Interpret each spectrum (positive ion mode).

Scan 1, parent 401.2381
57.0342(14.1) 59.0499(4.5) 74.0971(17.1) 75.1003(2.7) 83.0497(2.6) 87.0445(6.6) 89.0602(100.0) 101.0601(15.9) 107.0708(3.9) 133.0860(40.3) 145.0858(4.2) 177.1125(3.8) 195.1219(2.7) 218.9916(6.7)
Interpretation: C17H37O10+; most likely C17H36O10 as [M+H]+. No structure assigned. (p = 0.97). It comes off at 2.6 min.
Assigned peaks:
- 57.0342 = C3H5O+
- 59.0499 = C3H7O+
- 87.0445 = C4H7O2+
- 89.0602 = C4H9O2+
- 101.0601 = C5H9O2+
- 133.0860 = C6H13O3+
- 145.0858 = C7H13O3+
Chance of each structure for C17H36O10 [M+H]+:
- OCCOCCOCCOCCOCC(O)COCCOCCOCCO (in silico) (0.08)
- OCCOCCOCCOCCOCC(CO)OCCOCCOCCO (in silico) (0.03)
- other (0.89)

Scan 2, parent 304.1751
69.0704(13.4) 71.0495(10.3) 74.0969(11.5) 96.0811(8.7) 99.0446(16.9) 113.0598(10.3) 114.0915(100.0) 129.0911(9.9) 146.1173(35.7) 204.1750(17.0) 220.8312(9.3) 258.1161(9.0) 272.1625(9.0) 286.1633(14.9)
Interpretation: C14H26NO6+; most likely C14H25NO6 as [M+H]+. No structure assigned. Class: Fatty Acyls. (p = 0.96). It comes off at 4.2 min.
Assigned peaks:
- 69.0704 = C5H9+
- 71.0495 = C4H7O+
- 74.0969 = C4H12N+
- 96.0811 = C6H10N+
- 99.0446 = C5H7O2+
- 113.0598 = C6H9O2+
- 114.0915 = C6H12NO+
- 129.0911 = C7H13O2+
- 146.1173 = C7H16NO2+

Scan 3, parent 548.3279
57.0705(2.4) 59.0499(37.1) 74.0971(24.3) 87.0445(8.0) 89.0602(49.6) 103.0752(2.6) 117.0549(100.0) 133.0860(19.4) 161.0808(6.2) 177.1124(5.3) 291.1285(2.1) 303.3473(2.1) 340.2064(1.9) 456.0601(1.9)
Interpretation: Composition C23H50NO13+; not identified further. Class: Carboxylic acids and derivatives. (p = 1.00). It comes off at 4.2 min.
Assigned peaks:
- 59.0499 = C3H7O+
- 87.0445 = C4H7O2+
- 89.0602 = C4H9O2+
- 117.0549 = C5H9O3+
- 133.0860 = C6H13O3+
- 161.0808 = C7H13O4+
- 177.1124 = C8H17O4+

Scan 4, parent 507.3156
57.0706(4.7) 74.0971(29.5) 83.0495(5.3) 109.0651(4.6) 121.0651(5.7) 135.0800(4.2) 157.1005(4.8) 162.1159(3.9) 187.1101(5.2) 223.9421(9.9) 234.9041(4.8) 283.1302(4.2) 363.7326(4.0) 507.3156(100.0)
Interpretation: C24H44N4NaO6+; most likely C24H44N4O6 as [M+Na]+. No structure assigned. This ion alone may not settle the call. (p = 0.92). It comes off at 4.3 min.
Assigned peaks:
- 57.0706 = C4H9+
- 74.0971 = C4H12N+
- 83.0495 = C5H7O+
- 109.0651 = C7H9O+
- 121.0651 = C8H9O+
- 135.0800 = C9H11O+
- 162.1159 = C10H14N2+•
- 187.1101 = C11H16NaO+
- 283.1302 = C13H19N2O5+
- 507.3156 = C24H44N4NaO6+ precursor

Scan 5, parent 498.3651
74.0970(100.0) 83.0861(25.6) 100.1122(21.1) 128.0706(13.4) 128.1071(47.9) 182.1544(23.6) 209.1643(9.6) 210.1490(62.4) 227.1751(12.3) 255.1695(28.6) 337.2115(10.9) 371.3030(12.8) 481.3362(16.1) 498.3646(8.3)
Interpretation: C25H48N5O5+; most likely C25H47N5O5 as [M+H]+. No structure assigned. (p = 0.94). It comes off at 3.9 min.
Assigned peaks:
- 74.0970 = C4H12N+
- 83.0861 = C6H11+
- 100.1122 = C6H14N+
- 128.0706 = C6H10NO2+
- 128.1071 = C7H14NO+
- 182.1544 = C11H20NO+
- 210.1490 = C12H20NO2+
- 227.1751 = C12H23N2O2+
- 255.1695 = C11H21N5O2+•
- 337.2115 = C16H27N5O3+•
- 371.3030 = C19H39N4O3+
- 498.3646 = C25H48N5O5+ precursor

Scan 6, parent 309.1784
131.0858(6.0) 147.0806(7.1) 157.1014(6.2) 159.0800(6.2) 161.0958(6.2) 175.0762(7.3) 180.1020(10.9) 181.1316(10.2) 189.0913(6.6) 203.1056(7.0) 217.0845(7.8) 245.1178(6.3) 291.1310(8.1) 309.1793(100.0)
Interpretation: C14H26N2NaO4+; most likely C14H26N2O4 as [M+Na]+. No structure assigned. Class: Fatty Acyls. This ion alone may not settle the call. (p = 0.91). It comes off at 3.2 min.
Assigned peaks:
- 131.0858 = C10H11+
- 147.0806 = C10H11O+
- 157.1014 = C12H13+
- 159.0800 = C11H11O+
- 161.0958 = C11H13O+
- 175.0762 = C11H11O2+
- 180.1020 = C10H14NO2+
- 181.1316 = C8H18N2NaO+
- 189.0913 = C12H13O2+
- 203.1056 = C11H16NaO2+
- 309.1793 = C14H26N2NaO4+ precursor

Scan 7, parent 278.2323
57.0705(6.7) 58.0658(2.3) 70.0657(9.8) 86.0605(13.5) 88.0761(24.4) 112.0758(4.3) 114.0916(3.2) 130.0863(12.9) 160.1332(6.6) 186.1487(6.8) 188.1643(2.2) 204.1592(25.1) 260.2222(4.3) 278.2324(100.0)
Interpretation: C14H32NO4+; most likely C14H31NO4 as [M+H]+. No structure assigned. (p = 0.98). It comes off at 4.1 min.
Assigned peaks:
- 57.0705 = C4H9+
- 58.0658 = C3H8N+
- 70.0657 = C4H8N+
- 86.0605 = C4H8NO+
- 88.0761 = C4H10NO+
- 112.0758 = C6H10NO+
- 114.0916 = C6H12NO+
- 130.0863 = C6H12NO2+
- 160.1332 = C8H18NO2+
- 188.1643 = C10H22NO2+ loss of C4H10O2
- 204.1592 = C10H22NO3+ loss of C4H10O
- 260.2222 = C14H30NO3+ loss of H2O
- 278.2324 = C14H32NO4+ precursor
Chance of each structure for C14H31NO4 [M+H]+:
- 1-butoxy-3-[(3-butoxy-2-hydroxypropyl)amino]propan-2-ol, CCCCOCC(O)CNCC(O)COCCCC (0.44)
- other (0.56)

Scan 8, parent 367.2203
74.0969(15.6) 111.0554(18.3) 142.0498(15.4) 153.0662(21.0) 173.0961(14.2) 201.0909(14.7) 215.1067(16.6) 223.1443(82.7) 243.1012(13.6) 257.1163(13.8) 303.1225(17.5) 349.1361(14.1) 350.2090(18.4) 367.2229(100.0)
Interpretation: C17H32N2NaO5+; most likely C17H32N2O5 as [M+Na]+. No structure assigned. Class: Fatty Acyls. This ion alone may not settle the call. (p = 0.91). It comes off at 3.4 min.
Assigned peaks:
- 74.0969 = C4H12N+
- 111.0554 = C5H7N2O+
- 142.0498 = C6H8NO3+
- 153.0662 = C7H9N2O2+
- 173.0961 = C12H13O+
- 201.0909 = C13H13O2+
- 215.1067 = C14H15O2+
- 223.1443 = C12H19N2O2+
- 367.2229 = C17H32N2NaO5+ precursor

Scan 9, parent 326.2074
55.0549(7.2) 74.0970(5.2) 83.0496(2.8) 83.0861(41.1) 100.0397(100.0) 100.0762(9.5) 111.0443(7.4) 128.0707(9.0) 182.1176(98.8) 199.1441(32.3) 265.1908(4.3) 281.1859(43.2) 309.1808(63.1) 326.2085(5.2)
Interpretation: Composition C16H28N3O4+; not identified further. Class: Carboxylic acids and derivatives. (p = 0.98). It comes off at 3.4 min.
Assigned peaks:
- 55.0549 = C4H7+
- 74.0970 = C4H12N+
- 83.0861 = C6H11+
- 100.0397 = C4H6NO2+
- 100.0762 = C5H10NO+
- 111.0443 = C6H7O2+
- 128.0707 = C6H10NO2+
- 182.1176 = C10H16NO2+
- 199.1441 = C10H19N2O2+
- 265.1908 = C15H25N2O2+ loss of CH3NO2
- 281.1859 = C15H25N2O3+ loss of CH3NO
- 309.1808 = C16H25N2O4+ loss of NH3
- 326.2085 = C16H28N3O4+ precursor

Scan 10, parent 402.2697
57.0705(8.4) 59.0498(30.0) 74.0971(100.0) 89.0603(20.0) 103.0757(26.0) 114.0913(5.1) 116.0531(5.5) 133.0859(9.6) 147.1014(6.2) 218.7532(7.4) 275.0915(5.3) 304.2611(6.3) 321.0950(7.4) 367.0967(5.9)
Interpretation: Composition C17H40NO9+; not identified further. Class: Organooxygen compounds. (p = 0.97). It comes off at 3.5 min.
Assigned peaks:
- 57.0705 = C4H9+
- 59.0498 = C3H7O+
- 89.0603 = C4H9O2+
- 103.0757 = C5H11O2+
- 133.0859 = C6H13O3+
- 147.1014 = C7H15O3+

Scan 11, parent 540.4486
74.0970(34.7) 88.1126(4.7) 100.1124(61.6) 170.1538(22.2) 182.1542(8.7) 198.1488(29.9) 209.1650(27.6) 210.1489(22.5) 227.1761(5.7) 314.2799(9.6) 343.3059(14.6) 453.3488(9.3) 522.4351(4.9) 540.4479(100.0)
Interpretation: C29H58N5O4+; most likely C29H57N5O4 as [M+H]+. No structure assigned. (p = 0.93). It comes off at 4.4 min.
Assigned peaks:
- 74.0970 = C4H12N+
- 88.1126 = C5H14N+
- 100.1124 = C6H14N+
- 170.1538 = C10H20NO+
- 182.1542 = C11H20NO+
- 198.1488 = C11H20NO2+
- 209.1650 = C12H21N2O+
- 210.1489 = C12H20NO2+
- 227.1761 = C12H23N2O2+
- 540.4479 = C29H58N5O4+ precursor

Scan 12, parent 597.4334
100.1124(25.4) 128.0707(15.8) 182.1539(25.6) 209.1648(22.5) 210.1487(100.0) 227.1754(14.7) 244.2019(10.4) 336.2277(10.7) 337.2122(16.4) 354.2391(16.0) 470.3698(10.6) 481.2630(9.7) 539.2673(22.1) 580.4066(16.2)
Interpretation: C30H57N6O6+; most likely C30H56N6O6 as [M+H]+. No structure assigned. Class: Fatty Acyls. (p = 0.94). It comes off at 3.9 min.
Assigned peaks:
- 100.1124 = C6H14N+
- 128.0707 = C6H10NO2+
- 182.1539 = C11H20NO+
- 209.1648 = C12H21N2O+
- 210.1487 = C12H20NO2+
- 227.1754 = C12H23N2O2+
- 244.2019 = C12H26N3O2+
- 336.2277 = C16H28N6O2+•
- 337.2122 = C18H29N2O4+
- 354.2391 = C18H32N3O4+
Chance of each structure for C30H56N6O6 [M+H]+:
- NC(=O)CCCCC(=O)NCCCCCCNC(=O)CCCCC(=O)NCCCCCCNC(=O)CCCCC(N)=O (in silico) (0.14)
- other (0.86)

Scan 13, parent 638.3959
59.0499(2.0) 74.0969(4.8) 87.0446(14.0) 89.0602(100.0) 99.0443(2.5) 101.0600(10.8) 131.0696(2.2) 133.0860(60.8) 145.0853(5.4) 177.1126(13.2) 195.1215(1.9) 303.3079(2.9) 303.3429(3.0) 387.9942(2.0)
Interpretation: C27H60NO15+; most likely C27H56O15 as [M+NH4]+. No structure assigned. Class: Glycerolipids. (p = 0.95). It comes off at 3.7 min.
Assigned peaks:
- 87.0446 = C4H7O2+
- 89.0602 = C4H9O2+
- 101.0600 = C5H9O2+
- 133.0860 = C6H13O3+
- 145.0853 = C7H13O3+
- 177.1126 = C8H17O4+
Chance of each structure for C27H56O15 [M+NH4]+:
- OCCOCCOCCOCCOCCOCCOCCOCCOCCOCCOCCOCOCCOCCO (0.11)
- OCCOCCOCCOCCOCCOCCOCC(O)COCCOCCOCCOCCOCCOCCO (in silico) (0.10)
- other (0.79)

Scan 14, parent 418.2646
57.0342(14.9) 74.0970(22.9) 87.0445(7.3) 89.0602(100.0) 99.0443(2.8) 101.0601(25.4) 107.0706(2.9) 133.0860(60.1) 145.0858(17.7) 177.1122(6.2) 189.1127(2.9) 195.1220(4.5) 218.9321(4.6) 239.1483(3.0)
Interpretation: Composition C17H40NO10+; not identified further. Class: Glycerolipids. (p = 0.99). It comes off at 2.6 min.
Assigned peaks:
- 57.0342 = C3H5O+
- 87.0445 = C4H7O2+
- 89.0602 = C4H9O2+
- 101.0601 = C5H9O2+
- 133.0860 = C6H13O3+
- 145.0858 = C7H13O3+
- 177.1122 = C8H17O4+

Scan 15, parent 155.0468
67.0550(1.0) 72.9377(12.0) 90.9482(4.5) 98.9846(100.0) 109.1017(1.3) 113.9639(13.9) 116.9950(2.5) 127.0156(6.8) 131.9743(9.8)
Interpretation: Diethyl hydrogen phosphate, CCOP(=O)(O)OCC; C4H11O4P, [M+H]+. No standard was run. Class: Organic phosphoric acids and derivatives. (p = 0.90). It comes off at 4.5 min.
Assigned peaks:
- 98.9846 = H4O4P+ loss of C4H8
- 127.0156 = C2H8O4P+ loss of C2H4
Chance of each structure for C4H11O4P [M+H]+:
- Diethyl hydrogen phosphate, CCOP(=O)(O)OCC (0.90)
- other (0.10)

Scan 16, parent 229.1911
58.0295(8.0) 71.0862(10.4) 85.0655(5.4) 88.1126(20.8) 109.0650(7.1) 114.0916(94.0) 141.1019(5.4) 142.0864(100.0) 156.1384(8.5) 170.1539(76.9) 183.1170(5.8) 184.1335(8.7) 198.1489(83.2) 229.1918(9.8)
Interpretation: C12H25N2O2+; most likely C12H24N2O2 as [M+H]+. No structure assigned. (p = 0.99). It comes off at 4.4 min.
Assigned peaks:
- 58.0295 = C2H4NO+
- 71.0862 = C5H11+
- 85.0655 = C5H9O+
- 88.1126 = C5H14N+
- 109.0650 = C7H9O+
- 114.0916 = C6H12NO+
- 141.1019 = C7H13N2O+ loss of C5H12O
- 142.0864 = C7H12NO2+ loss of C5H13N
- 156.1384 = C9H18NO+ loss of C3H7NO
- 170.1539 = C10H20NO+ loss of C2H5NO
- 184.1335 = C10H18NO2+ loss of C2H7N
- 198.1489 = C11H20NO2+ loss of CH5N
- 229.1918 = C12H25N2O2+ precursor

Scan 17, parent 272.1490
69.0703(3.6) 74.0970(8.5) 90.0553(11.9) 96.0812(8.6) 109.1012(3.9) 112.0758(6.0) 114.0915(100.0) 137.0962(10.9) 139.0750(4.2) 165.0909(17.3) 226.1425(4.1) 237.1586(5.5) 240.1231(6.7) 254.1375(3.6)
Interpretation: C13H22NO5+; most likely C13H21NO5 as [M+H]+. No structure assigned. (p = 0.92). It comes off at 3.9 min.
Assigned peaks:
- 74.0970 = C4H12N+
- 90.0553 = C3H8NO2+
- 96.0812 = C6H10N+
- 112.0758 = C6H10NO+
- 114.0915 = C6H12NO+
- 137.0962 = C9H13O+
- 139.0750 = C8H11O2+
- 165.0909 = C10H13O2+
- 240.1231 = C12H18NO4+ loss of CH4O

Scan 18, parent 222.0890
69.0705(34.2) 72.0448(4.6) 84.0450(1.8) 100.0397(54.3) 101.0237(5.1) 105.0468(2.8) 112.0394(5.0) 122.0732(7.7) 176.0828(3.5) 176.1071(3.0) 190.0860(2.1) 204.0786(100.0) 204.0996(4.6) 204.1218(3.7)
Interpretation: C9H17ClNO3+; most likely C9H16ClNO3 as [M+H]+. No structure assigned. Class: Fatty Acyls. (p = 0.93). It comes off at 4.1 min.
Assigned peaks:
- 69.0705 = C5H9+
- 72.0448 = C3H6NO+
- 100.0397 = C4H6NO2+
- 101.0237 = C4H5O3+
- 112.0394 = C5H6NO2+
- 122.0732 = C5H13ClN+
- 204.0786 = C9H15ClNO2+ loss of H2O
Chance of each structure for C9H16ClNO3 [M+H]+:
- O=C(O)CCC(=O)NCCCCCCl (in silico) (0.21)
- other (0.79)

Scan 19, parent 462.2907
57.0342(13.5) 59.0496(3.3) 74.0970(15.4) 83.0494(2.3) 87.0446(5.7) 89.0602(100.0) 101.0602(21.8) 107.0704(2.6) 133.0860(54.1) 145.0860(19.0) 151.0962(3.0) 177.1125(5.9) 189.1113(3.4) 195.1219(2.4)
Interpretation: C19H44NO11+; most likely C19H40O11 as [M+NH4]+. No structure assigned. Class: Glycerolipids. (p = 0.99). It comes off at 2.8 min.
Assigned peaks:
- 57.0342 = C3H5O+
- 87.0446 = C4H7O2+
- 89.0602 = C4H9O2+
- 101.0602 = C5H9O2+
- 133.0860 = C6H13O3+
- 145.0860 = C7H13O3+
- 177.1125 = C8H17O4+
Chance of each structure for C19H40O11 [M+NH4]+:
- OCCOCCOCCOCCOCC(O)COCCOCCOCCOCCO (in silico) (0.06)
- OCCOCCOCCOCCOCCOCC(O)COCCOCCOCCO (in silico) (0.05)
- other (0.89)

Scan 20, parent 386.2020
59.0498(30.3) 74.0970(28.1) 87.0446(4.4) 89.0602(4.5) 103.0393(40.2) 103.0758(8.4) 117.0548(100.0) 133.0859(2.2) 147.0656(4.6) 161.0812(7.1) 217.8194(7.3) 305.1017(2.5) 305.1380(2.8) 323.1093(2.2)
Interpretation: Composition C15H32NO10+; not identified further. Class: Carboxylic acids and derivatives. (p = 0.97). It comes off at 3.5 min.
Assigned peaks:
- 59.0498 = C3H7O+
- 87.0446 = C4H7O2+
- 89.0602 = C4H9O2+
- 103.0393 = C4H7O3+
- 103.0758 = C5H11O2+
- 117.0548 = C5H9O3+
- 147.0656 = C6H11O4+
- 161.0812 = C7H13O4+

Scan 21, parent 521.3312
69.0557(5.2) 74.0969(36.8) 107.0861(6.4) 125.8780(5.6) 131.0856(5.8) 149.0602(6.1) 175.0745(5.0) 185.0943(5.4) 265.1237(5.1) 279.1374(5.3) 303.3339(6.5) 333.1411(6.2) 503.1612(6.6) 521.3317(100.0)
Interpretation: C25H46N4NaO6+; most likely C25H46N4O6 as [M+Na]+. No structure assigned. Class: Fatty Acyls. This ion alone may not settle the call. (p = 0.93). It comes off at 4.6 min.
Assigned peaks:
- 74.0969 = C4H12N+
- 107.0861 = C8H11+
- 131.0856 = C10H11+
- 149.0602 = C9H9O2+
- 175.0745 = C9H9N3O+•
- 185.0943 = C11H14NaO+
- 265.1237 = C18H17O2+
- 279.1374 = C17H17N3O+•
- 521.3317 = C25H46N4NaO6+ precursor

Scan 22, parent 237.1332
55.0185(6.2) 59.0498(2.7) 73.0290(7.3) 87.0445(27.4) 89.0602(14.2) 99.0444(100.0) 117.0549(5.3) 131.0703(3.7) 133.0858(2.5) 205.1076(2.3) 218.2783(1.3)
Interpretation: C10H21O6+; most likely C10H20O6 as [M+H]+. No structure assigned. Class: Carboxylic acids and derivatives. (p = 0.99). It comes off at 2.6 min.
Assigned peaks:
- 55.0185 = C3H3O+
- 73.0290 = C3H5O2+
- 87.0445 = C4H7O2+
- 89.0602 = C4H9O2+
- 99.0444 = C5H7O2+
- 117.0549 = C5H9O3+
Chance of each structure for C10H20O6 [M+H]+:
- methyl 3-[2-[2-(2-hydroxyethoxy)ethoxy]ethoxy]propanoate, COC(=O)CCOCCOCCOCCO (0.07)
- COCCOC(=O)CCOCCOCCO (in silico) (0.04)
- other (0.89)

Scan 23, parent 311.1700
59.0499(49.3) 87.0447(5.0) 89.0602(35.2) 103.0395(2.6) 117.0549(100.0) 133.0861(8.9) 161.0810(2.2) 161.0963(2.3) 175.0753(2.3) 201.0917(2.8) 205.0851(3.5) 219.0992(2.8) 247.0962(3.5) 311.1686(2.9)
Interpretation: C13H27O8+; most likely C13H26O8 as [M+H]+. No structure assigned. (p = 0.92). It comes off at 3.0 min.
Assigned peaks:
- 59.0499 = C3H7O+
- 87.0447 = C4H7O2+
- 89.0602 = C4H9O2+
- 117.0549 = C5H9O3+
- 133.0861 = C6H13O3+
- 311.1686 = C13H27O8+ precursor
Chance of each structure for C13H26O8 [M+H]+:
- COC(=O)COCCOCCOCCOCCOCCO (0.15)
- other (0.85)

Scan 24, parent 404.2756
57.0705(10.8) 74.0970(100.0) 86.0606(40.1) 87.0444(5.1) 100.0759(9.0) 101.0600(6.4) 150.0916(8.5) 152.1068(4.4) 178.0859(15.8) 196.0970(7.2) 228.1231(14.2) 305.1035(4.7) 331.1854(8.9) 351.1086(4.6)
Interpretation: Composition C19H38N3O6+; not identified further. This ion alone may not settle the call. (p = 0.90). It comes off at 2.9 min.
Assigned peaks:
- 57.0705 = C4H9+
- 74.0970 = C4H12N+
- 86.0606 = C4H8NO+
- 87.0444 = C4H7O2+
- 100.0759 = C5H10NO+
- 101.0600 = C5H9O2+
- 150.0916 = C9H12NO+
- 152.1068 = C9H14NO+
- 178.0859 = C10H12NO2+
- 196.0970 = C10H14NO3+
- 228.1231 = C11H18NO4+

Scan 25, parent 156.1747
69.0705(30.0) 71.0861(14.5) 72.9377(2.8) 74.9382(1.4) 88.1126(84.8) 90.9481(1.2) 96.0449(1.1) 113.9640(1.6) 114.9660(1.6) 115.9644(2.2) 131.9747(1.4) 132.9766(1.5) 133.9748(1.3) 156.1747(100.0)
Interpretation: Composition C10H22N+; not identified further. Class: Organonitrogen compounds. (p = 1.00). It comes off at 2.7 min.
Assigned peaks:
- 69.0705 = C5H9+ loss of C5H13N
- 71.0861 = C5H11+ loss of C5H11N
- 88.1126 = C5H14N+ loss of C5H8
- 156.1747 = C10H22N+ precursor

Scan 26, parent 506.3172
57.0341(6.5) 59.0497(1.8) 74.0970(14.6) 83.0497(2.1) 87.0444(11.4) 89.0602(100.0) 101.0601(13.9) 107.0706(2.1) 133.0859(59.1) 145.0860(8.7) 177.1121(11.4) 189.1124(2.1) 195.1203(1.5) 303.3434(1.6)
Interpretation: C21H48NO12+; most likely C21H44O12 as [M+NH4]+. No structure assigned. (p = 0.97). It comes off at 3.1 min.
Assigned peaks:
- 57.0341 = C3H5O+
- 87.0444 = C4H7O2+
- 89.0602 = C4H9O2+
- 101.0601 = C5H9O2+
- 133.0859 = C6H13O3+
- 145.0860 = C7H13O3+
- 177.1121 = C8H17O4+
Chance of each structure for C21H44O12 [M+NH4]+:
- OCCOCCOCCOCCOCCOCC(O)COCCOCCOCCOCCO (in silico) (0.06)
- OCCOCCOCCOCCOCCOCCOCC(O)COCCOCCOCCO (in silico) (0.06)
- other (0.88)

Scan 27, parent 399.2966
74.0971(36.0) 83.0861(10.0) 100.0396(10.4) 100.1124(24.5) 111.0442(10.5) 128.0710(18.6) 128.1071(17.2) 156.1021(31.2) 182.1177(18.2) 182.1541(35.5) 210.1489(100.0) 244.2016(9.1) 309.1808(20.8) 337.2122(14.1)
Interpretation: C20H39N4O4+; most likely C20H38N4O4 as [M+H]+. No structure assigned. (p = 0.87). It comes off at 3.4 min.
Assigned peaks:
- 74.0971 = C4H12N+
- 83.0861 = C6H11+
- 100.0396 = C4H6NO2+
- 100.1124 = C6H14N+
- 111.0442 = C6H7O2+
- 128.0710 = C6H10NO2+
- 128.1071 = C7H14NO+
- 156.1021 = C8H14NO2+
- 182.1177 = C10H16NO2+
- 182.1541 = C11H20NO+
- 210.1489 = C12H20NO2+
- 244.2016 = C12H26N3O2+

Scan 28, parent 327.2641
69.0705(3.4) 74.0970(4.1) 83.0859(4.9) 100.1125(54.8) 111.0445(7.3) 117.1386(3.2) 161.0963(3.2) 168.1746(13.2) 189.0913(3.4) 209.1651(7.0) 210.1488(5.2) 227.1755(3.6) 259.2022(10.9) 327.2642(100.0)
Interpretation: C18H35N2O3+; most likely C18H34N2O3 as [M+H]+. No structure assigned. (p = 0.96). It comes off at 3.4 min.
Assigned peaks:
- 69.0705 = C5H9+
- 74.0970 = C4H12N+
- 83.0859 = C6H11+
- 100.1125 = C6H14N+
- 111.0445 = C6H7O2+
- 117.1386 = C6H17N2+
- 161.0963 = C11H13O+
- 168.1746 = C11H22N+
- 209.1651 = C12H21N2O+
- 210.1488 = C12H20NO2+
- 227.1755 = C12H23N2O2+
- 259.2022 = C13H27N2O3+ loss of C5H8
- 327.2642 = C18H35N2O3+ precursor

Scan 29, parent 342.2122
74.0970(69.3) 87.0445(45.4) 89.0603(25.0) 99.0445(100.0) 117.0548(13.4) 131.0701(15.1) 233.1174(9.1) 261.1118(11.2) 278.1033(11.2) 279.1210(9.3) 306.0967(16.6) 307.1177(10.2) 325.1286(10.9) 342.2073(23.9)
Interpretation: Composition C14H32NO8+; not identified further. (p = 0.97). It comes off at 3.4 min.
Assigned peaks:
- 87.0445 = C4H7O2+
- 89.0603 = C4H9O2+
- 99.0445 = C5H7O2+
- 117.0548 = C5H9O3+
- 131.0701 = C6H11O3+

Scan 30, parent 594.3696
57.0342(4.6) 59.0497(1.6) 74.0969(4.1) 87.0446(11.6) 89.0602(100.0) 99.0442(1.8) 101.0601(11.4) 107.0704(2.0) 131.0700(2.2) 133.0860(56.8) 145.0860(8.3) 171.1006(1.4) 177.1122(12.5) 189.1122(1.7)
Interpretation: C25H56NO14+; most likely C25H52O14 as [M+NH4]+. No structure assigned. Class: Glycerolipids. (p = 0.97). It comes off at 3.5 min.
Assigned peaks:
- 57.0342 = C3H5O+
- 87.0446 = C4H7O2+
- 89.0602 = C4H9O2+
- 101.0601 = C5H9O2+
- 133.0860 = C6H13O3+
- 145.0860 = C7H13O3+
- 177.1122 = C8H17O4+
Chance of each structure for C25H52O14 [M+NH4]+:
- OCCOCCOCCOCCOCCOCCOCC(O)COCCOCCOCCOCCOCCO (in silico) (0.07)
- OCCOCCOCCOCCOCCOCCOCCOCCOCCOCCOCCOCC(O)CO (in silico) (0.05)
- COC(O)COCCOCCOCCOCCOCCOCCOCCOCCOCCOCCOCCO (0.04)
- OCCOCCOCCOCCOCCOCCOCCOCC(O)COCCOCCOCCOCCO (in silico) (0.03)
- other (0.81)

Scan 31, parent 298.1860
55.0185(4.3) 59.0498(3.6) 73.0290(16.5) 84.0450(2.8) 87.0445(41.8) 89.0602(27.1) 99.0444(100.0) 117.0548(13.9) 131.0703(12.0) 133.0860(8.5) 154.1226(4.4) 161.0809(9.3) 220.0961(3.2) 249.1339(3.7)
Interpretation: C12H28NO7+; most likely C12H24O7 as [M+NH4]+. No structure assigned. (p = 0.97). It comes off at 3.0 min.
Assigned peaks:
- 55.0185 = C3H3O+
- 73.0290 = C3H5O2+
- 87.0445 = C4H7O2+
- 89.0602 = C4H9O2+
- 99.0444 = C5H7O2+
- 117.0548 = C5H9O3+
- 131.0703 = C6H11O3+
- 133.0860 = C6H13O3+
- 154.1226 = C9H16NO+
- 161.0809 = C7H13O4+
Chance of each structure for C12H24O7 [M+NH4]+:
- COC(=O)CCOCCOCCOCCOCCO (0.30)
- COCCOC(=O)CCOCCOCCOCCO (in silico) (0.03)
- other (0.67)

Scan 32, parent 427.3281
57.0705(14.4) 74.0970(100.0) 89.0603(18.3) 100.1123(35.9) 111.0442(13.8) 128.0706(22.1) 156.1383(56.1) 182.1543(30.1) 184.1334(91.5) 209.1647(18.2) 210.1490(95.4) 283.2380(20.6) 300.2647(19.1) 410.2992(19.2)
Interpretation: C22H43N4O4+; most likely C22H42N4O4 as [M+H]+. No structure assigned. (p = 0.91). It comes off at 4.5 min.
Assigned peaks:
- 57.0705 = C4H9+
- 74.0970 = C4H12N+
- 100.1123 = C6H14N+
- 111.0442 = C6H7O2+
- 128.0706 = C6H10NO2+
- 156.1383 = C9H18NO+
- 182.1543 = C11H20NO+
- 184.1334 = C10H18NO2+
- 209.1647 = C12H21N2O+
- 210.1490 = C12H20NO2+
- 283.2380 = C16H31N2O2+
- 300.2647 = C16H34N3O2+

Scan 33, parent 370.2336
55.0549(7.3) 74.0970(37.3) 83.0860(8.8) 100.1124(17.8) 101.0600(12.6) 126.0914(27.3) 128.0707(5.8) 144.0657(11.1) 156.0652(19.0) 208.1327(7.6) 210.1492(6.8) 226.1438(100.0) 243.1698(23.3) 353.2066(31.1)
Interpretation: Composition C18H32N3O5+; not identified further. (p = 0.91). It comes off at 3.0 min.
Assigned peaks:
- 55.0549 = C4H7+
- 74.0970 = C4H12N+
- 83.0860 = C6H11+
- 100.1124 = C6H14N+
- 101.0600 = C5H9O2+
- 126.0914 = C7H12NO+
- 128.0707 = C6H10NO2+
- 144.0657 = C6H10NO3+
- 156.0652 = C7H10NO3+
- 210.1492 = C12H20NO2+
- 226.1438 = C12H20NO3+

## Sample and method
Source given for the study: environmental samples
MS platform: Q Exactive
Sample: method: LC-MS/MS positive mode, Q Exactive; setting: shipboard incubation experiment; material: seawater dissolved organic matter (PPL extract)
Dataset: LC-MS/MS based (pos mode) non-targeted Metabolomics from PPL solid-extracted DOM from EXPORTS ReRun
